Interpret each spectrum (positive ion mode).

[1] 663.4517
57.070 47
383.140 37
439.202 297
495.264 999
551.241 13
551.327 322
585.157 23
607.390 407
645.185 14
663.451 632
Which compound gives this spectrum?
Fragments: 607.390 C38H56O4P+, 551.327 C34H48O4P+, 495.264 C30H40O4P+, 439.202 C26H32O4P+. Neutral formula C42H63O4P ([M+H]+); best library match Tris(2,4-di-tert-butylphenyl)phosphate, SMILES CC(C)(C)c1ccc(OP(=O)(Oc2ccc(C(C)(C)C)cc2C(C)(C)C)Oc2ccc(C(C)(C)C)cc2C(C)(C)C)c(C(C)(C)C)c1. (Organic phosphoric acids and derivatives). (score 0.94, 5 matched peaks). Retention time: 18.5 min.

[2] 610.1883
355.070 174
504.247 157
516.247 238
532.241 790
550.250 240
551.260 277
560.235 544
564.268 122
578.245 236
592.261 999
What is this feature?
Unknown. Retention time: 18.5 min.

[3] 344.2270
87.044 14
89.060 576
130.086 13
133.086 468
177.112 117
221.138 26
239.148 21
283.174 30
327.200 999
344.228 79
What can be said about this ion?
Fragment formulas: 327.200 C14H31O8+, 89.060 C4H9O2+. heptaethylene glycol, OCCOCCOCCOCCOCCOCCOCCO; C14H30O8, [M+NH4]+. No standard was run. Class: Organooxygen compounds. (p = 0.95). Retention time: 18.6 min.
Possible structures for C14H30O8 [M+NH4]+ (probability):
heptaethylene glycol, OCCOCCOCCOCCOCCOCCOCCO, p=0.95
not listed, p=0.05

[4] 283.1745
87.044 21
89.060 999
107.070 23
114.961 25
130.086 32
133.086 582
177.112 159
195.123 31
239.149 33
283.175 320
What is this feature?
Neutral losses: C4H8O2 (C4H8O2) to 195.123. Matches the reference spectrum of Hexaethylene glycol. Formula C12H26O7, ion [M+H]+, structure C(COCCOCCO)OCCOCCOCCO. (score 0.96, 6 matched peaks). Retention time: 18.6 min.

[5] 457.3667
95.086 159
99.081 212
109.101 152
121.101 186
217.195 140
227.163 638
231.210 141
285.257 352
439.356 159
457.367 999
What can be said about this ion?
Assigned ions: 285.257 C21H33+, 227.163 C13H23O3+, 99.081 C6H11O+. Composition C30H49O3+; not identified further. (p = 1.00). Retention time: 18.7 min.

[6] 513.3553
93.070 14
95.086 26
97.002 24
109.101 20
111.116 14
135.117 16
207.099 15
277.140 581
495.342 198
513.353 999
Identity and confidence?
No annotation. Retention time: 18.7 min.

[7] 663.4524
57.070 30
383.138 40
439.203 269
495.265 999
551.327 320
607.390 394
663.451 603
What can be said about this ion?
The precursor loses C4H8 (butene) to 607.390. Putatively Tris(2,4-di-tert-butylphenyl)phosphate (C42H63O4P, [M+H]+): CC(C)(C)c1ccc(OP(=O)(Oc2ccc(C(C)(C)C)cc2C(C)(C)C)Oc2ccc(C(C)(C)C)cc2C(C)(C)C)c(C(C)(C)C)c1. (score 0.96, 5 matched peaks). Retention time: 18.7 min.

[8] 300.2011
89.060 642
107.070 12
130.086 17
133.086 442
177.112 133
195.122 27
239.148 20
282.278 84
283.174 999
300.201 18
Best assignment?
Assigned ions: 283.174 C12H27O7+, 133.086 C6H13O3+, 89.060 C4H9O2+. Hexaethylene glycol, OCCOCCOCCOCCOCCOCCO; C12H26O7, [M+NH4]+. No standard was run. Class: Organooxygen compounds. (p = 0.94). Retention time: 18.7 min.
Possible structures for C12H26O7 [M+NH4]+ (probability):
Hexaethylene glycol, OCCOCCOCCOCCOCCOCCO, p=0.94
not listed, p=0.06

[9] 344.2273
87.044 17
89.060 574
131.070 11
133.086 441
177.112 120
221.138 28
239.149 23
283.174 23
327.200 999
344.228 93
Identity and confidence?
Fragments: 327.200 C14H31O8+, 89.060 C4H9O2+. heptaethylene glycol, OCCOCCOCCOCCOCCOCCOCCO; C14H30O8, [M+NH4]+. No standard was run. Class: Organooxygen compounds. (p = 0.95). Retention time: 18.8 min.
Possible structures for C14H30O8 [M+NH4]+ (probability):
heptaethylene glycol, OCCOCCOCCOCCOCCOCCOCCO, p=0.95
not listed, p=0.05

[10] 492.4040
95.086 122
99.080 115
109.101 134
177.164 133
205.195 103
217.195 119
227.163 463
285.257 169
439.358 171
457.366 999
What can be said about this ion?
Fragments: 457.366 C30H49O3+, 285.257 C21H33+, 227.163 C13H23O3+, 109.101 C8H13+. Composition C30H54NO4+; not identified further. (p = 0.95). Retention time: 18.8 min.

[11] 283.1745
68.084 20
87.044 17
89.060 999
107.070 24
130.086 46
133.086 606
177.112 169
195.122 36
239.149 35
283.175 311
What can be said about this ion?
Main product ions: 239.149 C10H23O6+, 195.122 C8H19O5+, 177.112 C8H17O4+, 133.086 C6H13O3+, 89.060 C4H9O2+, 87.044 C4H7O2+. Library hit: Hexaethylene glycol; C12H26O7; [M+H]+; OCCOCCOCCOCCOCCOCCO. Compound class: Organic oxygen compounds > Organooxygen compounds. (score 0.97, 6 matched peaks). Retention time: 18.9 min.

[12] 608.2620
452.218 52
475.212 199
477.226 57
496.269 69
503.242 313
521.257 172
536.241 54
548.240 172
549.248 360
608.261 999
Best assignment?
Unknown. Retention time: 18.9 min.

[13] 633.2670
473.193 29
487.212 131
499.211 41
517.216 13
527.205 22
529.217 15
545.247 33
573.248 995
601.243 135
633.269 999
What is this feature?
No annotation. Retention time: 19.1 min.

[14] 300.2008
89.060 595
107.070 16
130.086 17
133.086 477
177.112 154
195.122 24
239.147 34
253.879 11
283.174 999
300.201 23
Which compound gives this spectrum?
Fragment formulas: 283.174 C12H27O7+, 133.086 C6H13O3+, 89.060 C4H9O2+. Hexaethylene glycol, OCCOCCOCCOCCOCCOCCO; C12H26O7, [M+NH4]+. No standard was run. Class: Organooxygen compounds. (p = 0.94). Retention time: 19.1 min.
Possible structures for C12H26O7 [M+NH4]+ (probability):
Hexaethylene glycol, OCCOCCOCCOCCOCCOCCO, p=0.94
not listed, p=0.06

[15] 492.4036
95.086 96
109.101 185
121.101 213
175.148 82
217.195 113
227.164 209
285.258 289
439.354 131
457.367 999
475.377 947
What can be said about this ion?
Main product ions: 475.377 C30H51O4+, 457.367 C30H49O3+. Composition C30H54NO4+; not identified further. (p = 0.99). Retention time: 19.1 min.

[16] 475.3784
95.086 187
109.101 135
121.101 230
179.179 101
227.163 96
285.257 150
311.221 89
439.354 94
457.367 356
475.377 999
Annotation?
Best ion formula, uncertain: C30H51O4+. (p = 0.80) May be an in-source fragment of scan 15. Retention time: 19.1 min.

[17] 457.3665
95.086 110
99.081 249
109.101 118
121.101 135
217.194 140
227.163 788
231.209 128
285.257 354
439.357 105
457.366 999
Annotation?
Composition C30H49O3+; not identified further. (p = 1.00) Co-elutes with scan 15, which gives this ion as a fragment: possibly formed in the source. Retention time: 19.1 min.

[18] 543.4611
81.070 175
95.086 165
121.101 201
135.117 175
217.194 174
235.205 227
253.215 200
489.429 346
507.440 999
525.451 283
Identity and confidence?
Peaks explained: 507.440 C32H59O4+, 489.429 C32H57O3+. C32H63O6+; most likely C32H62O6 as [M+H]+. No structure assigned. (p = 0.97). Retention time: 19.1 min.

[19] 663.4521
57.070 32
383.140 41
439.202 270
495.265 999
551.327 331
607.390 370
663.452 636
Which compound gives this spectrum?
Neutral losses: C4H8 (butene) to 607.390. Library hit: Tris(2,4-di-tert-butylphenyl)phosphate; C42H63O4P; [M+H]+; CC(C)(C)c1ccc(OP(=O)(Oc2ccc(C(C)(C)C)cc2C(C)(C)C)Oc2ccc(C(C)(C)C)cc2C(C)(C)C)c(C(C)(C)C)c1. A positional isomer or stereoisomer could give the same spectrum. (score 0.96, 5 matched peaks). Retention time: 19.1 min.

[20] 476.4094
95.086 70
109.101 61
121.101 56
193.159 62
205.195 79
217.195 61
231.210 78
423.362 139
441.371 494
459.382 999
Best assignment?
Fragments: 459.382 C30H51O3+, 441.371 C30H49O2+, 423.362 C30H47O+, 205.195 C15H25+. Composition C30H54NO3+; not identified further. (p = 1.00). Retention time: 19.2 min.

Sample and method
Organism or sample type: Solanum cladotrichum
Mass spectrometer: Q Exactive Plus
Study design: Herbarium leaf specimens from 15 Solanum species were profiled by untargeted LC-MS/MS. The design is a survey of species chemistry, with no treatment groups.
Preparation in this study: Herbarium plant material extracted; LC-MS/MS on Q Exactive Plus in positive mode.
Sample metadata: material: herbarium plant specimen; method: positive mode, Q Exactive Plus
Title: RFA Herbarium Solanum samples 2018
Keywords: Solanum, Herbarium
Repository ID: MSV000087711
